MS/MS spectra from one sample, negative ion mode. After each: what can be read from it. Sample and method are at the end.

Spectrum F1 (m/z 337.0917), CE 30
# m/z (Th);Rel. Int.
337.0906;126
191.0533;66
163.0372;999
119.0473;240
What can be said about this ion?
Neutral losses: C9H6O2 (a coumaroyl unit) to 191.0533. Diagnostic: 191.0533 quinate, 163.0372 coumarate. Level 2: 1,3,4-trihydroxy-5-[(E)-3-(4-hydroxyphenyl)prop-2-enoyl]oxycyclohexane-1-carboxylic acid | C16H18O8 | [M-H]- | O=C(C=Cc1ccc(O)cc1)OC1CC(O)(C(=O)O)CC(O)C1O. Class: Organic oxygen compounds > Organooxygen compounds.

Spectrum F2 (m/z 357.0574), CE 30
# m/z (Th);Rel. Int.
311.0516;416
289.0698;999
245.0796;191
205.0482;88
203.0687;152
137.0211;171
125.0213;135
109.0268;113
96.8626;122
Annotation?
Composition C16H14NaO8-; not identified further. Another ion of the same compound would help confirm this. Estimated probability 0.91.

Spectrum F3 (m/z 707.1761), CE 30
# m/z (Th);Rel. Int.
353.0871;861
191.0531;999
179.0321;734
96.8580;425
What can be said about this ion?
Composition C32H35O18-; not identified further. Estimated probability 1.00.

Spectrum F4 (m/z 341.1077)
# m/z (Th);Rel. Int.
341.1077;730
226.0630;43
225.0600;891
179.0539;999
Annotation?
Composition C12H21O11-; not identified further. Estimated probability 0.91.
Chance of each structure for C12H22O11 [M-H]-: OCC1OC(OCC2(O)OCC(O)C(O)C2O)C(O)C(O)C1O 0.33; Turanose, OCC1OC(OC2C(O)C(O)COC2(O)CO)C(O)C(O)C1O 0.10; other 0.57

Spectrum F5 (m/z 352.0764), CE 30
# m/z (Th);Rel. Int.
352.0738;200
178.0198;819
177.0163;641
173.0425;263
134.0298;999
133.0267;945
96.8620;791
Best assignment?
Formula only (level 4): C15H16FN3O4S, [M-H]-.
